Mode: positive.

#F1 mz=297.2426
[81.066:8], [95.082:9], [123.112:7], [135.114:6], [141.127:12] "C9H17O+ loss of C9H16O2", [153.126:26] "C10H17O+ loss of C8H16O2", [154.129:5], [169.119:5], [169.158:27] "C11H21O+ loss of C7H12O2", [183.137:100] "C11H19O2+ loss of C7H14O", [184.141:18], [233.228:12] "C17H29+ loss of CH2O2 + H2O", [251.236:66] "C17H31O+ loss of CH2O2", [252.238:14], [261.222:11] "C18H29O+ loss of 2 H2O", [279.232:60] "C18H31O2+ loss of H2O", [280.236:15], [297.240:11] "precursor"
ID: Ion C18H33O3+, likely [M+H]+ of C18H32O3; structure open. Retention time: 284 s.

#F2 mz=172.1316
[107.085:7] "C8H11+ loss of CH7NO2", [119.081:4], [125.093:6], [126.126:5] "C8H16N+ loss of CH2O2", [130.008:5], [130.963:4], [132.001:5], [137.092:4], [143.994:8], [150.016:15], [152.075:5], [154.122:92] "C9H16NO+ loss of H2O", [155.120:7], [155.971:5], [161.071:7], [172.134:100] "precursor"
ID: The ion is C9H18NO2+. Possibly formed in the source. Retention time: 150 s.

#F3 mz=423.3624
[121.098:16], [135.115:6] "C10H15+", [137.127:7], [147.114:7], [149.132:7] "C11H17+", [191.180:7] "C14H23+", [201.162:6] "C15H21+", [205.157:10] "C14H21O+", [205.193:10] "C15H25+", [217.193:14] "C16H25+", [219.173:26] "C15H23O+", [231.171:6] "C16H23O+ loss of C14H24", [245.187:8] "C17H25O+ loss of C13H22", [271.242:8] "C20H31+ loss of C10H16O", [327.268:66] "C23H35O+ loss of C7H12", [328.273:13], [339.267:23] "C24H35O+ loss of C6H12", [423.362:100] "precursor"
ID: Ion formula probably C30H47O+. Retention time: 359 s.

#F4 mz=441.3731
[95.082:25], [173.131:15] "C13H17+", [175.146:15] "C13H19+", [177.163:11] "C13H21+", [179.138:12], [217.197:15], [231.206:21], [235.168:20] "C15H23O2+", [269.225:13] "C20H29+ loss of C10H20O2", [323.268:11], [327.266:18] "C23H35O+ loss of C7H14O", [397.344:14] "C28H45O+ loss of C2H4O", [405.349:65] "C30H45+ loss of 2 H2O", [406.358:16], [423.363:100] "C30H47O+ loss of H2O", [424.364:23], [439.354:17], [441.372:69] "precursor"
ID: The ion is C30H49O2+. Retention time: 330 s.

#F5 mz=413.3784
[105.065:5], [157.101:7] "C12H13+", [159.118:13], [161.130:17] "C12H17+", [163.148:8] "C12H19+", [187.145:7], [213.092:6], [213.166:6], [219.177:8], [231.175:6] "C16H23O+ loss of C13H26", [241.196:8] "C18H25+ loss of C11H24O", [275.274:9] "C20H35+ loss of C9H14O", [297.252:6], [327.307:6], [395.368:76] "C29H47+ loss of H2O", [396.371:19], [411.313:23], [413.376:100] "precursor"
ID: The ion is C29H49O+. Retention time: 341 s.

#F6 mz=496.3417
[104.104:19], [105.099:4], [137.094:7] "C9H13O+", [149.057:8] "C9H9O2+", [159.119:7], [184.073:47] "C5H15NO4P+", [184.175:4], [185.080:5] "C9H13O4+", [220.071:5] "C8H15NO4P+", [299.232:3], [361.199:5], [405.153:4], [416.191:4], [478.328:8] "C24H49NO6P+ loss of H2O", [479.329:4], [493.275:9], [494.332:3], [496.343:100] "precursor"
ID: The ion is C24H51NO7P+. Retention time: 265 s.

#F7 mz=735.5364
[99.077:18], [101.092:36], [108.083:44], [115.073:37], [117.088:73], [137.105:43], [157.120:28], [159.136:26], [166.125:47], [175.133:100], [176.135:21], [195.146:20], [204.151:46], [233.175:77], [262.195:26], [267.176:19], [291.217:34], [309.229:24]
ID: Unknown. Retention time: 364 s.

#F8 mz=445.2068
[119.083:5], [193.082:12], [199.112:5] "C14H15O+", [217.121:9] "C14H17O2+", [247.132:15] "C15H19O3+ loss of C6H14O7", [265.143:100] "C15H21O4+ loss of C6H12O6", [266.145:18]
ID: C21H32O10, [M+H]+: CC(C=CC1(O)C2(C)COC1(C)CC(OC1OC(CO)C(O)C(O)C1O)C2)=CC(=O)O or an isomer (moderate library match). Retention time: 145 s.

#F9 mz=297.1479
[89.056:15], [133.056:12], [149.094:11] "C10H13O+ loss of C9H8O2", [165.072:12], [199.075:37] "C13H11O2+ loss of C6H10O", [211.075:36] "C14H11O2+ loss of C5H10O", [213.092:17] "C14H13O2+ loss of C5H8O", [223.075:17] "C15H11O2+ loss of C4H10O", [237.091:28] "C16H13O2+ loss of C3H8O", [238.100:11], [251.114:13], [258.082:17], [277.124:10], [279.137:67] "C19H19O2+ loss of H2O", [280.142:25], [295.129:16], [295.156:13], [297.149:100] "precursor"
ID: Ion formula probably C19H21O3+. Retention time: 160 s.

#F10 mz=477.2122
[211.074:6] "C14H11O2+", [223.074:8] "C15H11O2+", [237.090:9] "C16H13O2+", [251.107:6] "C17H15O2+", [261.127:4] "C19H17O+", [279.138:70] "C19H19O2+ loss of C6H14O7", [280.142:13], [297.149:100] "C19H21O3+ loss of C6H12O6", [298.152:18], [315.160:5] "C19H23O4+ loss of C6H10O5"
ID: Ion C25H33O9+, likely [M+H]+ of C25H32O9; structure open. Retention time: 173 s.

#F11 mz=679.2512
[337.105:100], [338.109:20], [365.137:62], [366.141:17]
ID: No annotation. Retention time: 270 s.

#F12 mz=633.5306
[149.055:29], [155.103:5], [173.115:4] "C9H17O3+", [245.226:5] "C18H29+", [263.235:18] "C18H31O+", [264.243:6], [279.236:8], [281.248:64] "C18H33O2+", [282.252:14], [297.241:6] "C18H33O3+", [299.259:100] "C18H35O3+", [300.264:22], [317.272:26], [337.107:26], [338.108:7], [339.254:6] "C20H35O4+", [631.358:7]
ID: The ion is C36H73O8+. Retention time: 256 s.

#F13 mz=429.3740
[95.084:2] "C7H11+", [137.095:1] "C9H13O+", [175.111:4] "C12H15O+", [177.127:1] "C12H17O+", [189.126:1] "C13H17O+", [203.141:1] "C14H19O+", [217.157:2] "C15H21O+", [231.172:1] "C16H23O+ loss of C13H26O", [253.193:2], [257.187:2] "C18H25O+ loss of C11H24O", [271.199:2], [275.277:1], [393.354:5], [394.357:2], [411.362:17] "C29H47O+ loss of H2O", [412.369:6], [427.364:3], [429.374:100] "precursor"
ID: The ion is C29H49O2+. Retention time: 365 s.

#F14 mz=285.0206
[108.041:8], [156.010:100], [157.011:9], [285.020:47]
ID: [M+H]+ of C10H9ClN4O2S: Sulfachloropyridazine, Nc1ccc(S(=O)(=O)Nc2ccc(Cl)nn2)cc1. Class: Benzene and substituted derivatives. Retention time: 158 s.
Ranked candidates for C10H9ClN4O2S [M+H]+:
- Sulfachloropyridazine, Nc1ccc(S(=O)(=O)Nc2ccc(Cl)nn2)cc1 (90%)
- Sulfaclozine, Nc1ccc(S(=O)(=O)Nc2cncc(Cl)n2)cc1 (4%)
- something else (6%)

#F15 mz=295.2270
[97.097:10], [99.076:14], [111.079:8] "C7H11O+ loss of C11H20O2", [125.091:14], [135.114:10], [151.108:18], [161.131:10] "C12H17+ loss of C6H14O3", [163.108:14], [165.127:14] "C11H17O+ loss of C7H14O2", [171.098:8], [179.145:12], [189.113:23], [221.151:8] "C14H21O2+ loss of C4H10O", [249.219:10] "C17H29O+ loss of CH2O2", [259.202:15] "C18H27O+ loss of 2 H2O", [277.216:100] "C18H29O2+ loss of H2O", [278.217:21], [295.227:62] "precursor"
ID: The ion is C18H31O3+. Retention time: 203 s.

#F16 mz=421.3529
[85.097:14], [89.055:44], [99.114:8], [113.128:11], [125.128:4], [127.145:8], [133.084:73], [134.087:5], [151.095:5] "C6H15O4+", [177.110:30], [183.210:7] "C13H27+", [195.121:6] "C8H19O5+", [221.138:5], [227.237:7] "C15H31O+ loss of C8H18O5", [239.149:93] "C10H23O6+ loss of C13H26", [240.149:5], [271.258:6], [421.354:100] "precursor"
ID: Ion C23H49O6+, likely [M+H]+ of C23H48O6; structure open. Class: Organooxygen compounds. Retention time: 294 s.
Ranked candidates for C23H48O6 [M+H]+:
- 2-[2-[2-[2-(2-tridecoxyethoxy)ethoxy]ethoxy]ethoxy]ethanol, CCCCCCCCCCCCCOCCOCCOCCOCCOCCO (46%)
- CC(C)CC(C)CC(C)CC(C)COCCOCCOCCOCCOCCO (4%)
- CC(C)CC(C)CCCC(C)CCOCCOCCOCCOCCOCCO (3%)
- something else (47%)

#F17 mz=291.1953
[133.063:6] "C9H9O+ loss of C9H18O2", [161.058:100] "C10H9O2+ loss of C8H18O", [162.060:17], [179.069:70] "C10H11O3+ loss of C8H16", [180.070:6]
ID: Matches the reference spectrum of Octinoxate. Formula C18H26O3, ion [M+H]+, structure CCCCC(CC)COC(=O)C=Cc1ccc(OC)cc1. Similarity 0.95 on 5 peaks. Retention time: 312 s.

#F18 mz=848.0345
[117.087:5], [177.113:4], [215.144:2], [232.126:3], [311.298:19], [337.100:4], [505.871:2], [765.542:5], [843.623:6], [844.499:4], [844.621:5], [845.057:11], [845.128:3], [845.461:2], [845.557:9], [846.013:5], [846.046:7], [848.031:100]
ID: Not annotated. Retention time: 330 s.

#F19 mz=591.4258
[411.363:100] "C29H47O+ loss of C6H12O6", [412.366:40], [413.370:7], [429.373:8] "C29H49O2+ loss of C6H10O5", [589.428:90], [591.428:19] "precursor"
ID: Ion C35H59O7+, likely [M+H]+ of C35H58O7; structure open. Retention time: 317 s.
Ranked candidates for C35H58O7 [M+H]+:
- CCC(CCC(C)C1CCC2C3C(=O)C=C4CC(OC5OC(CO)C(O)C(O)C5O)CCC4(C)C3CCC12C)C(C)C (47%)
- something else (53%)

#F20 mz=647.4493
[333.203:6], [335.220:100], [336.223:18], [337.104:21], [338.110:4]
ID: The ion is C36H64NaO8+. Retention time: 239 s.

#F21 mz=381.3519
[81.065:3], [95.080:2], [109.098:2], [111.113:3], [131.083:3], [133.100:4] "C10H13+", [145.100:9] "C11H13+", [147.112:5], [149.131:3] "C11H17+", [151.143:4], [159.115:11] "C12H15+", [173.131:7] "C13H17+", [187.148:4] "C14H19+ loss of C14H26", [213.160:3], [233.229:3], [255.210:3] "C19H27+ loss of C9H18", [261.257:4] "C19H33+ loss of C9H12", [381.351:100] "precursor"
ID: The ion is C28H45+. Class: Steroids and steroid derivatives. Retention time: 349 s.

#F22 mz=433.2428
[125.093:13], [171.102:11] "C9H15O3+", [189.113:16] "C9H17O4+", [213.112:6] "C11H17O4+", [227.126:90] "C12H19O4+", [228.135:7], [235.131:13] "C14H19O3+ loss of C7H18O6", [245.138:74] "C12H21O5+ loss of C9H16O4", [246.142:11], [377.168:10], [397.222:22] "C21H33O7+ loss of 2 H2O", [398.229:5], [415.233:100] "C21H35O8+ loss of H2O", [416.244:12], [417.246:7], [431.208:14], [431.238:5], [431.279:14]
ID: Ion formula probably C21H37O9+. Retention time: 210 s.

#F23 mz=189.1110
[83.081:5], [97.097:12], [107.082:2], [125.094:45], [135.077:3], [153.085:3], [171.101:50] "C9H15O3+ loss of H2O", [172.103:2], [189.111:100] "precursor"
ID: Putatively Azelaic acid (C9H16O4, [M+H]+): O=C(O)CCCCCCCC(=O)O Shorthand FA 9:1;O2. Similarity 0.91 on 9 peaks. Retention time: 168 s.

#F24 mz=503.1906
[105.031:7], [149.058:100] "C9H9O2+", [150.061:19], [193.084:14] "C11H13O3+", [194.087:6], [293.101:14] "C15H17O6+", [337.128:10] "C17H21O7+ loss of C9H10O3"
ID: Ion C26H31O10+, likely [M+H]+ of C26H30O10; structure open. Retention time: 254 s.
Ranked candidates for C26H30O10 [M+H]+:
- O=C(CCC(=O)OCCOCCOC(=O)c1ccccc1)OCCOCCOC(=O)c1ccccc1 (in silico) (22%)
- something else (78%)

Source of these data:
Organism or sample type: Homo sapiens
MS platform: maXis
Study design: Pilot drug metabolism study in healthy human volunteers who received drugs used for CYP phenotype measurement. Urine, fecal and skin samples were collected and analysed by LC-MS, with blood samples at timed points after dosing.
Run details: clinical group: healthy; material: skin
Dataset: DrugMetabolism
Repository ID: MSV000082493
